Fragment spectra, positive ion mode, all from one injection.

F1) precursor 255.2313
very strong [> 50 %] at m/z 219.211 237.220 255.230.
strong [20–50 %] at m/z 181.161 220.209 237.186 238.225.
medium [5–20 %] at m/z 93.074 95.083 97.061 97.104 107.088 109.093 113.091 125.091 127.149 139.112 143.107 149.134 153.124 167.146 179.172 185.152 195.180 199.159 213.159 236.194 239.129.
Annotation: Ion formula C16H31O2+; adduct and structure open. (p = 0.99). Observed at 5.7 min.
Annotated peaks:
  127.149: C9H19+
  139.112: C9H15O+
  143.107: C8H15O2+
  181.161: C12H21O+
  185.152: C11H21O2+
  219.211: C16H27+
  237.220: C16H29O+
  255.230: C16H31O2+ (precursor)

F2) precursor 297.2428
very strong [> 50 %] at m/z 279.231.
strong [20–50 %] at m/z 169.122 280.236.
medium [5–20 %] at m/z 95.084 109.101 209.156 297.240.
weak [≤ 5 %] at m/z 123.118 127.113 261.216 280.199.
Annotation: Ion formula C18H33O3+; adduct and structure open. (p = 1.00). Observed at 6.3 min.
Annotated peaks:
  95.084: C7H11+
  109.101: C8H13+
  123.118: C9H15+
  127.113: C8H15O+
  169.122: C10H17O2+
  209.156: C13H21O2+
  279.231: C18H31O2+
  297.240: C18H33O3+ (precursor)

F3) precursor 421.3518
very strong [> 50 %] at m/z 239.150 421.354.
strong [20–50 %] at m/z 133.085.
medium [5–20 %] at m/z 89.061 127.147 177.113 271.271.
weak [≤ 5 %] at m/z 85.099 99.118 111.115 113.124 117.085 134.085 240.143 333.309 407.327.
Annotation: Ion formula C23H49O6+; adduct and structure open. Class: Organooxygen compounds. May be an in-source fragment. (p = 0.99). Observed at 6.6 min.
Annotated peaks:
  99.118: C7H15+
  111.115: C8H15+
  127.147: C9H19+
  239.150: C10H23O6+
  421.354: C23H49O6+ (precursor)

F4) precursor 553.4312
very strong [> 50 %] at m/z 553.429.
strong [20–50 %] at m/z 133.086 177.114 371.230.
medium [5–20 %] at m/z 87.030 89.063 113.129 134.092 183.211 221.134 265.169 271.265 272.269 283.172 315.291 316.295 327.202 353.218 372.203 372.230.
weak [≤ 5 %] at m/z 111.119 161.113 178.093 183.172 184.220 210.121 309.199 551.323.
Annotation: Likely formula C29H60O9 ([M+H]+, ion C29H61O9+). Class: Organooxygen compounds. (p = 0.94). Observed at 6.6 min.
Ranked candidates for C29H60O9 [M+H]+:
  CCCCCCCCCCCCCOCCOCCOCCOCCOCCOCCOCCOCCO, p=0.36
  CC(C)CCCCCCCCCCOCCOCCOCCOCCOCCOCCOCCOCCO, p=0.05
  other, p=0.59
Annotated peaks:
  133.086: C6H13O3+
  177.114: C8H17O4+
  183.172: C12H23O+
  183.211: C13H27+
  221.134: C17H17+
  271.265: C17H35O2+
  315.291: C19H39O3+
  327.202: C14H31O8+
  353.218: C16H33O8+
  371.230: C16H35O9+
  553.429: C29H61O9+ (precursor)

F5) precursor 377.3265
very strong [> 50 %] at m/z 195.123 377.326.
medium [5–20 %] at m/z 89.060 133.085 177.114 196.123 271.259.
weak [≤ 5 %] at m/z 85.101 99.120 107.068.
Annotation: Likely formula C21H44O5 ([M+H]+, ion C21H45O5+). Class: Organooxygen compounds. (p = 0.93). Observed at 6.6 min.
Ranked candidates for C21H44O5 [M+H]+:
  2-[2-[2-(2-tridecoxyethoxy)ethoxy]ethoxy]ethanol, CCCCCCCCCCCCCOCCOCCOCCOCCO, p=0.43
  2-[2-[2-[2-(11-methyldodecoxy)ethoxy]ethoxy]ethoxy]ethanol, CC(C)CCCCCCCCCCOCCOCCOCCOCCO, p=0.05
  other, p=0.52
Annotated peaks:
  85.101: C6H13+
  107.068: C4H11O3+
  195.123: C8H19O5+
  377.326: C21H45O5+ (precursor)

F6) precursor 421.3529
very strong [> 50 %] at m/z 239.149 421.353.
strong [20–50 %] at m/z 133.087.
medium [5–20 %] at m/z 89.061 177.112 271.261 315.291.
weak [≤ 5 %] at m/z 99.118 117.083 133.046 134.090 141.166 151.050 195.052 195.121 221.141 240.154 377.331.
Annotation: Likely formula C23H48O6 ([M+H]+, ion C23H49O6+). Class: Organooxygen compounds. (p = 0.92). Observed at 6.6 min.
Ranked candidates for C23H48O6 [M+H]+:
  2-[2-[2-[2-(2-tridecoxyethoxy)ethoxy]ethoxy]ethoxy]ethanol, CCCCCCCCCCCCCOCCOCCOCCOCCOCCO, p=0.46
  CC(C)CC(C)CC(C)CC(C)COCCOCCOCCOCCOCCO, p=0.04
  CC(C)CC(C)CCCC(C)CCOCCOCCOCCOCCOCCO, p=0.03
  other, p=0.47
Annotated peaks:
  99.118: C7H15+
  195.121: C8H19O5+
  239.149: C10H23O6+
  271.261: C17H35O2+
  315.291: C19H39O3+
  421.353: C23H49O6+ (precursor)

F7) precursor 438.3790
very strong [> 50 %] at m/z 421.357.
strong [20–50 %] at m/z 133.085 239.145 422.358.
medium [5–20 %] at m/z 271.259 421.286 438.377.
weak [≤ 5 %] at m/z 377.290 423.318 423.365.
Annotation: Likely formula C23H48O6 ([M+NH4]+, ion C23H52NO6+). Class: Organooxygen compounds. (p = 0.93). Observed at 6.8 min.
Ranked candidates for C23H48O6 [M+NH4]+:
  2-[2-[2-[2-(2-tridecoxyethoxy)ethoxy]ethoxy]ethoxy]ethanol, CCCCCCCCCCCCCOCCOCCOCCOCCOCCO, p=0.37
  CCCCCCCCCCC(C)COCCOCCOCCOCCOCCO (in silico), p=0.03
  other, p=0.60
Annotated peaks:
  421.357: C23H49O6+

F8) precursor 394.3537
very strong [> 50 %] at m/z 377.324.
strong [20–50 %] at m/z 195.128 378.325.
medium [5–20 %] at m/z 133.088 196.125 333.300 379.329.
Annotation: Likely formula C21H44O5 ([M+NH4]+, ion C21H48NO5+). Class: Organooxygen compounds. (p = 0.94). Observed at 6.8 min.
Ranked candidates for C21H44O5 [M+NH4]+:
  2-[2-[2-(2-tridecoxyethoxy)ethoxy]ethoxy]ethanol, CCCCCCCCCCCCCOCCOCCOCCOCCO, p=0.30
  2-[2-[2-[2-(11-methyldodecoxy)ethoxy]ethoxy]ethoxy]ethanol, CC(C)CCCCCCCCCCOCCOCCOCCOCCO, p=0.05
  other, p=0.65
Annotated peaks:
  333.300: C19H41O4+
  377.324: C21H45O5+

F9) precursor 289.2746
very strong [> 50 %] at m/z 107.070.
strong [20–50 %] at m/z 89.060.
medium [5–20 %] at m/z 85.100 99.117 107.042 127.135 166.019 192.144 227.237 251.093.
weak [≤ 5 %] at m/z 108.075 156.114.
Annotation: Likely formula C17H36O3 ([M+H]+, ion C17H37O3+). (p = 0.94). Observed at 6.8 min.
Ranked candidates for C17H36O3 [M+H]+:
  2-(2-tridecoxyethoxy)ethanol, CCCCCCCCCCCCCOCCOCCO, p=0.39
  2-[2-(11-methyldodecoxy)ethoxy]ethanol, CC(C)CCCCCCCCCCOCCOCCO, p=0.04
  other, p=0.57
Annotated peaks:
  85.100: C6H13+
  99.117: C7H15+
  107.070: C4H11O3+
  227.237: C15H31O+

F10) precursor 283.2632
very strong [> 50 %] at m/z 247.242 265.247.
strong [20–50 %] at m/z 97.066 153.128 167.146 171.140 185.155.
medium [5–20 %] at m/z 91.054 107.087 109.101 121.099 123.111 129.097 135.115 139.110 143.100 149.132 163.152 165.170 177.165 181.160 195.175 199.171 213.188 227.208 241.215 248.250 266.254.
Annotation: Ion formula C18H35O2+; adduct and structure open. (p = 0.94). Observed at 7.7 min.
Annotated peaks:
  91.054: C7H7+
  97.066: C6H9O+
  107.087: C8H11+
  109.101: C8H13+
  139.110: C9H15O+
  149.132: C11H17+
  153.128: C10H17O+
  181.160: C12H21O+
  185.155: C11H21O2+
  195.175: C13H23O+
  199.171: C12H23O2+
  241.215: C15H29O2+
  247.242: C18H31+

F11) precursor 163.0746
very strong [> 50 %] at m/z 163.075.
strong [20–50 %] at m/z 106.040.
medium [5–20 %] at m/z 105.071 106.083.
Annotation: Likely formula C10H10O2 ([M+H]+, ion C10H11O2+). (p = 0.92). Observed at 7.7 min.
Ranked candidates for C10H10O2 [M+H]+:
  Safrole, C=CCc1ccc2c(c1)OCO2, p=0.26
  4-prop-1-en-2-yl-1,3-benzodioxole, C=C(C)c1cccc2c1OCO2, p=0.05
  5-ethenyl-6-methyl-1,3-benzodioxole, C=Cc1cc2c(cc1C)OCO2, p=0.04
  other, p=0.65
Annotated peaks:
  105.071: C8H9+
  163.075: C10H11O2+ (precursor)

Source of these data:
Source given for the study: environmental samples
Instrument: maXis
Sample: setting: semi-arid steppe facility; treatment: cadaver decomposition; material: soil swab near human cadaver; method: reverse phase C18, positive ESI, maXis II
Data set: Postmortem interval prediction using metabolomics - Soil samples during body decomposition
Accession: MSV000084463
